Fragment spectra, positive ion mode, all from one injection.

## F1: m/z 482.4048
strong (>30%): 89.0603 133.0860 283.1753 [C12H27O7+]
medium (5-30%): 85.1018 [C6H13+] 95.0858 [C7H11+] 109.1019 [C8H13+] 177.1125 193.1226 [C12H17O2+] 249.1850 [C16H25O2+]
weak (<5%): 81.0704 107.0863 195.1220 237.1120 239.1466
Assignment: C25H56NO7+; most likely C25H52O7 as [M+NH4]+. No structure assigned. Class: Organooxygen compounds. Estimated probability 0.96. Elutes at 11.0 min.
Ranked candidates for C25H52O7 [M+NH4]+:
- 50% CCCCCCCCCCCCCOCCOCCOCCOCCOCCOCCO
- 50% other

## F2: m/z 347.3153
strong (>30%): 89.0603 151.0966 [C6H15O4+]
medium (5-30%): 85.1018 [C6H13+] 133.0861
weak (<5%): 81.0705 83.0859 97.1017 107.0704 [C4H11O3+] 133.1013 [C10H13+] 157.1011
Assignment: Composition C20H43O4+; not identified further. Class: Organooxygen compounds. Estimated probability 1.00. Elutes at 11.3 min.

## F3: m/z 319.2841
strong (>30%): 89.0602 151.0965 [C6H15O4+]
medium (5-30%): 85.1017 [C6H13+] 107.0706 [C4H11O3+] 133.0860
Assignment: [M+H]+ of Triethylene Glycol Monododecyl Ether (C18H38O4); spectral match. CCCCCCCCCCCCOCCOCCOCCO Branching and double-bond position are not determined by this spectrum. Elutes at 10.9 min.

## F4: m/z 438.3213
strong (>30%): 81.0704 [C6H9+] 95.0860 [C7H11+] 161.1324 [C12H17+] 283.2422 318.2788 [C21H36NO+] 343.2633 [C23H35O2+ loss of C2H9NO3] 378.2999 402.3000 [C25H40NO3+ loss of 2 H2O] 420.3107 [C25H42NO4+ loss of H2O] 438.3213 [C25H44NO5+ precursor]
medium (5-30%): 107.0860 [C8H11+] 109.1015 [C8H13+] 121.1013 [C9H13+] 135.1169 [C10H15+]
Assignment: Composition C25H44NO5+; not identified further. Estimated probability 0.99. Elutes at 10.8 min.

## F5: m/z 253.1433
strong (>30%): 193.1224 [C12H17O2+ loss of C2H4O2] 221.1172 [C13H17O3+ loss of CH4O]
medium (5-30%): 81.0705 [C6H9+] 83.0862 [C6H11+] 95.0861 [C7H11+] 109.1015 [C8H13+] 115.0393 [C5H7O3+] 121.1012 [C9H13+] 133.1012 [C10H13+] 137.0597 [C8H9O2+] 165.0547 [C9H9O3+ loss of C5H12O] 217.1953 235.2056 253.1415 [C14H21O4+ precursor]
Assignment: Composition C14H21O4+; not identified further. Estimated probability 1.00. Elutes at 10.5 min.

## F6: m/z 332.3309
strong (>30%): 91.0547 [C7H7+] 332.3310 [C23H42N+ precursor]
medium (5-30%): 240.2684 [C16H34N+ loss of C7H8]
Assignment: [M]+ of C23H42N: Benzyl-dimethyl-tetradecylammonium, CCCCCCCCCCCCCC[N+](C)(C)Cc1ccccc1, or an isomer much like it. Class: Benzene and substituted derivatives. Estimated probability 0.99. Elutes at 10.5 min.
Ranked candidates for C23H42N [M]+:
- 99% Benzyl-dimethyl-tetradecylammonium, CCCCCCCCCCCCCC[N+](C)(C)Cc1ccccc1
- 1% other

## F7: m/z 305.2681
strong (>30%): 89.0602 151.0965 [C6H15O4+]
medium (5-30%): 85.1018 [C6H13+] 107.0706 [C4H11O3+] 133.0860
weak (<5%): 97.1016
Assignment: Composition C17H37O4+; not identified further. Class: Organooxygen compounds. Estimated probability 1.00. Elutes at 10.6 min.

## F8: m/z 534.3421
strong (>30%): 225.1483 [C13H21O3+] 305.1748 [C18H25O4+] 389.2323 [C23H33O5+] 443.2441 443.3158 [C28H43O4+ loss of C2H5NO3] 499.3063 [C30H43O6+ loss of H2O + NH3] 517.3164 [C30H45O7+ loss of NH3]
medium (5-30%): 121.1013 [C9H13+] 139.1118 [C9H15O+] 181.1223 [C11H17O2+] 359.1852 [C21H27O5+] 415.2471 433.2597 [C25H37O6+] 471.3100
Assignment: C30H48NO7+; most likely C30H44O7 as [M+NH4]+. No structure assigned. Estimated probability 0.97. Elutes at 10.6 min.

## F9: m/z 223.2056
strong (>30%): 139.1117 [C9H15O+ loss of C6H12] 223.2055 [C15H27O+ precursor]
medium (5-30%): 83.0497 [C5H7O+] 83.0861 [C6H11+] 95.0860 [C7H11+] 97.0652 [C6H9O+] 111.0807 [C7H11O+] 153.1273 [C10H17O+ loss of C5H10]
weak (<5%): 81.0705 [C6H9+] 93.0703 [C7H9+] 107.0858 [C8H11+] 121.1014 [C9H13+] 125.0962 [C8H13O+ loss of C7H14] 167.1430 [C11H19O+ loss of C4H8]
Assignment: Composition C15H27O+; not identified further. Estimated probability 1.00. Elutes at 10.7 min.

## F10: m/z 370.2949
strong (>30%): 89.0603 121.0650 [C8H9O+] 165.0910 [C10H13O2+] 181.1224 [C11H17O2+] 227.1276 [C12H19O4+]
medium (5-30%): 85.1018 [C6H13+] 93.0704 [C7H9+] 95.0497 [C6H7O+] 95.0859 [C7H11+] 109.1016 [C8H13+] 111.1171 [C8H15+] 113.0966 [C7H13O+] 133.0860 139.0753 [C8H11O2+]
Assignment: C21H40NO4+; most likely C21H36O4 as [M+NH4]+. No structure assigned. Class: Phenol ethers. Estimated probability 0.95. Elutes at 10.7 min.
Ranked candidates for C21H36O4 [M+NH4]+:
- 29% CCCCCCC(C)(C)c1ccc(OCCOCCOCCO)cc1
- 71% other

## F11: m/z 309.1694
strong (>30%): 115.0393 [C5H7O3+] 207.1014 [C12H15O3+] 263.1640 [C16H23O3+ loss of CH2O2] 277.2160 291.1596 [C17H23O4+ loss of H2O]
medium (5-30%): 95.0860 [C7H11+] 109.1015 [C8H13+] 133.0649 [C9H9O+] 133.1013 [C10H13+] 179.1066 [C11H15O2+] 193.1223 [C12H17O2+] 221.1168 [C13H17O3+ loss of C4H8O2] 235.0958 281.2114
Assignment: Composition C17H25O5+; not identified further. Estimated probability 0.99. Elutes at 10.8 min.

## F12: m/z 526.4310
strong (>30%): 89.0602 133.0860
medium (5-30%): 85.1018 [C6H13+] 177.1122 327.2000 509.4055 [C27H57O8+ loss of NH3]
weak (<5%): 83.0862 87.0446 97.1016 [C7H13+] 111.1173 117.0912 227.2374 271.2634 [C17H35O2+] 315.2903
Assignment: C27H60NO8+; most likely C27H56O8 as [M+NH4]+. No structure assigned. Class: Organooxygen compounds. Estimated probability 0.95. Elutes at 11.1 min.
Ranked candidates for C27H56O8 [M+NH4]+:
- 19% CCCCCCCCCCCCCOCCOCCOCCOCCOCCOCCOCCO
- 10% CCCCCCCCCCCC(C)OCCOCCOCCOCCOCCOCCOCCO (in silico)
- 71% other

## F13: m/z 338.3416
strong (>30%): 81.0705 [C6H9+] 83.0861 [C6H11+] 95.0860 [C7H11+] 97.1016 [C7H13+] 109.1015 [C8H13+] 111.1171 [C8H15+] 121.1014 [C9H13+] 135.1169 [C10H15+] 303.3043 321.3148 338.3417 [C22H44NO+ precursor]
medium (5-30%): 107.0860 [C8H11+] 111.0808 [C7H11O+] 149.1326 [C11H17+]
Assignment: Composition C22H44NO+; not identified further. Class: Fatty Acyls. Estimated probability 1.00. Elutes at 11.5 min.

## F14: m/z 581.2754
strong (>30%): 549.2496 [C33H33N4O4+ loss of CH4O] 581.2758 [C34H37N4O5+ precursor]
medium (5-30%): 449.2324 [C28H33O5+] 476.2201 [C27H30N3O5+] 477.2711 503.2451 [C32H31N4O2+ loss of C2H6O3] 521.2572 550.2559 553.2826 [C33H37N4O4+ loss of CO]
weak (<5%): 420.2285 448.2257 493.2644 505.2598 537.2867 [C33H37N4O3+ loss of CO2]
Assignment: C34H37N4O5+; most likely C34H36N4O5 as [M+H]+. No structure assigned. Class: Tetrapyrroles and derivatives. Estimated probability 0.96. Elutes at 11.4 min.
Ranked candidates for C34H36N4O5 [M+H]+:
- 33% C=CC1=C(C)c2cc3nc(c4c5[nH]c(cc6[nH]c(cc1n2)C(C)C6CC)c(C)c5C(=O)OC4=O)C(CCC(=O)OC)C3C
- 67% other

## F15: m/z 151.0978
strong (>30%): 110.0717 [C5H8N3+ loss of C2H3N] 111.0794 151.0978 [C7H11N4+ precursor]
medium (5-30%): 81.0453 [C4H5N2+ loss of C3H6N2] 83.0610 [C4H7N2+ loss of C3H4N2] 84.0563 [C3H6N3+ loss of C4H5N] 93.0453 [C5H5N2+ loss of C2H6N2] 109.0764 [C6H9N2+ loss of CH2N2] 124.0871 [C6H10N3+ loss of HCN] 134.0714 [C7H8N3+ loss of NH3]
weak (<5%): 82.0657 [C5H8N+ loss of C2H3N3] 107.0608 109.0647 122.0715 [C6H8N3+ loss of CH3N]
Assignment: Composition C7H11N4+; not identified further. Estimated probability 0.99. Elutes at 11.3 min.

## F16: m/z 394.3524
strong (>30%): 89.0602 133.0860 195.1228 [C8H19O5+] 377.3262 [C21H45O5+ loss of NH3]
medium (5-30%): 85.1018 [C6H13+] 107.0706 [C4H11O3+] 151.0966 [C6H15O4+] 177.1122 233.1173 265.1432
weak (<5%): 83.0861 97.1017 271.2629
Assignment: C21H48NO5+; most likely C21H44O5 as [M+NH4]+. No structure assigned. Class: Organooxygen compounds. Estimated probability 0.94. Elutes at 11.1 min.
Ranked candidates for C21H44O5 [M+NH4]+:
- 13% 2-[2-[2-(2-tridecoxyethoxy)ethoxy]ethoxy]ethanol, CCCCCCCCCCCCCOCCOCCOCCOCCO
- 6% 2-[2-[2-(2-tridecan-7-yloxyethoxy)ethoxy]ethoxy]ethanol, CCCCCCC(CCCCCC)OCCOCCOCCOCCO
- 4% CCCCCCCCCCCC(C)OCCOCCOCCOCCO (in silico)
- 77% other

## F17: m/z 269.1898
strong (>30%): 113.0964 [C7H13O+] 269.1903 [C19H25O+ precursor]
medium (5-30%): 81.0705 [C6H9+] 83.0861 [C6H11+] 85.1018 [C6H13+] 95.0861 [C7H11+] 97.1017 [C7H13+] 99.0809 [C6H11O+] 109.1015 [C8H13+] 127.1120 [C8H15O+] 171.0806 [C12H11O+ loss of C7H14] 213.1275 [C15H17O+ loss of C4H8] 227.1431 [C16H19O+ loss of C3H6] 228.2321
Assignment: Composition C19H25O+; not identified further. Estimated probability 0.97. Elutes at 10.8 min.

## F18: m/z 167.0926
strong (>30%): 125.0824 [C5H9N4+ loss of C2H2O]
medium (5-30%): 109.0764 [C6H9N2+ loss of CH2N2O] 124.0872 [C6H10N3+ loss of HNCO] 150.1026 167.0927 [C7H11N4O+ precursor]
weak (<5%): 83.0611 85.0766 111.0921 112.0873 126.1027
Assignment: C7H11N4O+; most likely C7H10N4O as [M+H]+. No structure assigned. Class: Organonitrogen compounds. Estimated probability 0.94. Elutes at 11.1 min.
Ranked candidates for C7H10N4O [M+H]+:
- 6% CC(=O)Nc1nc(C)nc(C)n1 (in silico)
- 5% CC(=O)Nc1nnc(C)c(C)n1 (in silico)
- 4% N-[6-(methylamino)pyrimidin-4-yl]acetamide, CNc1cc(NC(C)=O)ncn1
- 85% other

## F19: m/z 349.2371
strong (>30%): 163.0753 [C10H11O2+] 261.1849 [C17H25O2+ loss of C4H8O2] 317.2110 [C20H29O3+ loss of CH4O]
medium (5-30%): 93.0704 [C7H9+] 107.0858 [C8H11+] 135.1169 [C10H15+] 149.0960 [C10H13O+] 153.1276 [C10H17O+] 163.1119 [C11H15O+] 175.1119 [C12H15O+] 191.1066 [C12H15O2+] 231.1588 [C12H23O4+] 289.2162 [C19H29O2+ loss of C2H4O2] 349.2363 [C21H33O4+ precursor]
Assignment: C21H33O4+; most likely C21H32O4 as [M+H]+. No structure assigned. Estimated probability 0.90. Elutes at 11.0 min.

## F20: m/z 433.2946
strong (>30%): 143.0704 [C7H11O3+]
medium (5-30%): 81.0705 [C6H9+] 83.0498 [C5H7O+] 93.0705 [C7H9+] 95.0861 [C7H11+] 97.0654 [C6H9O+] 107.0858 [C8H11+] 109.1015 [C8H13+] 119.0859 [C9H11+] 125.0599 [C7H9O2+] 135.1168 [C10H15+] 159.1169 [C12H15+] 175.1484 [C13H19+] 433.2927 [C26H41O5+ precursor]
Assignment: Composition C26H41O5+; not identified further. Estimated probability 1.00. Elutes at 10.8 min.

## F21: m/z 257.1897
strong (>30%): 131.0856 [C10H11+] 133.1012 [C10H13+] 135.1169 [C10H15+] 145.1011 [C11H13+] 173.1325 [C13H17+ loss of C5H8O] 257.1898 [C18H25O+ precursor]
medium (5-30%): 95.0860 [C7H11+] 105.0702 [C8H9+] 123.0806 [C8H11O+] 159.1168 [C12H15+ loss of C6H10O] 161.1324 [C12H17+ loss of C6H8O] 171.1167 [C13H15+ loss of C5H10O] 201.1273 [C14H17O+ loss of C4H8] 215.1793 [C16H23+ loss of C2H2O]
Assignment: Composition C18H25O+; not identified further. Estimated probability 1.00. Elutes at 10.7 min.

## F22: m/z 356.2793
strong (>30%): 121.0650 [C8H9O+] 165.0911 [C10H13O2+] 227.1277 [C12H19O4+]
medium (5-30%): 89.0603 93.0704 [C7H9+] 109.1013 [C8H13+] 133.0860 139.0753 [C8H11O2+] 320.2558 321.1971 321.2425 [C20H33O3+ loss of H2O + NH3]
weak (<5%): 95.0498 [C6H7O+] 95.0860 [C7H11+] 226.2169 [C14H28NO+]
Assignment: C20H38NO4+; most likely C20H34O4 as [M+NH4]+. No structure assigned. Class: Benzene and substituted derivatives. Estimated probability 0.95. Elutes at 10.4 min.
Ranked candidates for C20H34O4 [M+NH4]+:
- 49% CC(C)(C)CC(C)(C)c1ccc(OCCOCCOCCO)cc1
- 51% other

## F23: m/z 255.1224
strong (>30%): 209.1172 [C12H17O3+ loss of CH2O2] 237.1118 [C13H17O4+ loss of H2O]
medium (5-30%): 83.0860 [C6H11+] 95.0860 [C7H11+] 109.1015 [C8H13+] 111.0445 [C6H7O2+] 121.1016 [C9H13+] 125.0236 [C6H5O3+] 125.0603 [C7H9O2+] 153.0548 [C8H9O3+] 181.0859 [C10H13O3+ loss of C3H6O2] 181.1221 [C11H17O2+ loss of C2H2O3] 191.1071 [C12H15O2+ loss of CH2O2 + H2O] 199.0965 [C10H15O4+ loss of C3H4O]
Assignment: Composition C13H19O5+; not identified further. Estimated probability 0.99. Elutes at 10.7 min.

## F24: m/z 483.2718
strong (>30%): 311.2580 [C19H35O3+]
medium (5-30%): 83.0862 [C6H11+] 97.1017 [C7H13+] 98.9846 [H4O4P+] 155.0104 [C3H8O5P+] 447.2504 [C22H40O7P+ loss of 2 H2O]
weak (<5%): 81.0705 [C6H9+] 93.0703 95.0861 111.1171 121.1014 [C9H13+] 135.1172 237.2213 [C16H29O+] 483.2719 [C22H44O9P+ precursor]
Assignment: C22H44O9P+; most likely C22H43O9P as [M+H]+. No structure assigned. Class: Glycerophospholipids. Estimated probability 0.99. Elutes at 10.5 min.

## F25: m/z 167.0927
strong (>30%): 125.0823 [C5H9N4+ loss of C2H2O]
medium (5-30%): 109.0763 [C6H9N2+ loss of CH2N2O] 124.0870 [C6H10N3+ loss of HNCO] 150.1025 167.0928 [C7H11N4O+ precursor]
weak (<5%): 82.0657 83.0609 85.0766 97.0765 110.0841 111.0919 112.0872 126.1027 138.1025
Assignment: C7H11N4O+; most likely C7H10N4O as [M+H]+. No structure assigned. Class: Organonitrogen compounds. Estimated probability 0.93. Elutes at 11.5 min.
Ranked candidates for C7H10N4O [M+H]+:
- 6% CC(=O)Nc1nc(C)nc(C)n1 (in silico)
- 5% CC(=O)Nc1nnc(C)c(C)n1 (in silico)
- 4% N-[6-(methylamino)pyrimidin-4-yl]acetamide, CNc1cc(NC(C)=O)ncn1
- 85% other

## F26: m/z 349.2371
strong (>30%): 331.2268 [C21H31O3+ loss of H2O] 349.2367 [C21H33O4+ precursor]
medium (5-30%): 81.0705 [C6H9+] 93.0705 [C7H9+] 95.0861 [C7H11+] 107.0859 [C8H11+] 109.1014 [C8H13+] 119.0855 [C9H11+] 121.1014 [C9H13+] 133.1014 [C10H13+] 135.0805 [C9H11O+] 145.1011 [C11H13+] 159.1166 [C12H15+] 275.1648 [C17H23O3+ loss of C4H10O]
Assignment: Composition C21H33O4+; not identified further. Estimated probability 1.00. Elutes at 10.5 min.
Ranked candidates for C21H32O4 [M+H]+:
- 15% Alfadolone, CC12CC(=O)C3C(CCC4CC(O)CCC43C)C1CCC2C(=O)CO
- 85% other

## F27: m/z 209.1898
strong (>30%): 209.1899 [C14H25O+ precursor]
medium (5-30%): 81.0705 [C6H9+] 95.0860 [C7H11+] 97.0652 [C6H9O+] 107.0859 [C8H11+] 109.1016 [C8H13+] 111.0807 [C7H11O+ loss of C7H14] 121.1013 [C9H13+ loss of C5H12O] 125.0963 [C8H13O+ loss of C6H12] 135.1170 [C10H15+ loss of C4H10O] 139.1117 [C9H15O+ loss of C5H10] 153.1272 [C10H17O+ loss of C4H8]
weak (<5%): 93.0705 [C7H9+] 149.0962
Assignment: Composition C14H25O+; not identified further. Estimated probability 1.00. Elutes at 10.6 min.

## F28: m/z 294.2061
strong (>30%): 161.0961 [C11H13O+] 203.1067 221.1172 [C13H17O3+ loss of C4H11N]
medium (5-30%): 165.0546 [C9H9O3+] 175.1118 [C12H15O+] 179.1066 [C11H15O2+]
weak (<5%): 248.1726 276.1681 277.1802
Assignment: Composition C17H28NO3+; not identified further. Class: Benzene and substituted derivatives. Estimated probability 1.00. Elutes at 10.5 min.

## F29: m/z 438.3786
strong (>30%): 89.0602 133.0860 239.1488 [C10H23O6+]
medium (5-30%): 85.1018 [C6H13+] 151.0964 [C6H15O4+] 177.1123 421.3528 [C23H49O6+ loss of NH3]
weak (<5%): 87.0445 117.0913 153.0907 195.1230 [C8H19O5+]
Assignment: C23H52NO6+; most likely C23H48O6 as [M+NH4]+. No structure assigned. Class: Organooxygen compounds. Estimated probability 0.98. Elutes at 11.0 min.
Ranked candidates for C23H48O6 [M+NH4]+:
- 30% 2-[2-[2-[2-(2-tridecoxyethoxy)ethoxy]ethoxy]ethoxy]ethanol, CCCCCCCCCCCCCOCCOCCOCCOCCOCCO
- 70% other

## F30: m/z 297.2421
strong (>30%): 81.0705 [C6H9+] 95.0496 [C6H7O+] 95.0860 [C7H11+] 109.1015 [C8H13+] 121.1014 [C9H13+] 279.2318 [C18H31O2+ loss of H2O]
medium (5-30%): 83.0861 [C6H11+] 93.0704 [C7H9+] 107.0858 [C8H11+] 123.1171 [C9H15+] 133.1012 [C10H13+] 135.1169 [C10H15+] 261.2214 [C18H29O+ loss of 2 H2O] 265.1225
Assignment: Composition C18H33O3+; not identified further. Estimated probability 1.00. Elutes at 10.5 min.

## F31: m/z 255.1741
strong (>30%): 95.0860 [C7H11+] 255.1746 [C18H23O+ precursor]
medium (5-30%): 81.0705 [C6H9+] 83.0862 [C6H11+] 93.0705 [C7H9+] 107.0859 [C8H11+] 109.1015 [C8H13+] 119.0858 [C9H11+] 121.1014 [C9H13+] 123.1170 [C9H15+] 135.1171 [C10H15+] 197.1323 [C15H17+ loss of C3H6O] 211.1482 [C16H19+ loss of C2H4O] 240.0873
Assignment: Composition C18H23O+; not identified further. Estimated probability 1.00. Elutes at 10.5 min.

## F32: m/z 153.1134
strong (>30%): 110.0717 [C5H8N3+ loss of C2H5N] 112.0873 [C5H10N3+ loss of C2H3N] 136.0870 [C7H10N3+ loss of NH3] 153.1134 [C7H13N4+ precursor]
medium (5-30%): 85.0766 [C4H9N2+ loss of C3H4N2] 95.0608 [C5H7N2+ loss of C2H6N2] 109.0764 [C6H9N2+ loss of CH4N2] 111.0797 111.0919 [C6H11N2+ loss of CH2N2]
weak (<5%): 83.0611 84.0563 97.0765 122.0715 126.1027 [C6H12N3+ loss of HCN]
Assignment: Composition C7H13N4+; not identified further. Estimated probability 1.00. Elutes at 11.5 min.

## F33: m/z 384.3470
strong (>30%): 97.1016 [C7H13+] 321.3150 [C22H41O+ loss of CH5NO2] 338.3416 [C22H44NO+ loss of CH2O2]
medium (5-30%): 81.0705 [C6H9+] 83.0861 [C6H11+] 95.0860 [C7H11+] 100.0761 [C5H10NO+] 109.1015 [C8H13+] 111.1171 [C8H15+] 114.0916 [C6H12NO+] 121.1014 [C9H13+] 135.1169 [C10H15+] 149.1324 [C11H17+] 303.3045 [C22H39+ loss of CH7NO3]
Assignment: C23H46NO3+; most likely C23H45NO3 as [M+H]+. No structure assigned. Estimated probability 0.98. Elutes at 11.5 min.
Ranked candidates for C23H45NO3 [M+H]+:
- 14% 23-amino-23-oxotricosanoic acid, NC(=O)CCCCCCCCCCCCCCCCCCCCCC(=O)O
- 86% other

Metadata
Source given for the study: environmental samples
MS platform: Q Exactive
Preparation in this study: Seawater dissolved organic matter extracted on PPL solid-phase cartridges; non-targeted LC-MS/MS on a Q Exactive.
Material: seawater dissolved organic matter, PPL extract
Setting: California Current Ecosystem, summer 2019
Extract: PPL solid-phase extraction
Data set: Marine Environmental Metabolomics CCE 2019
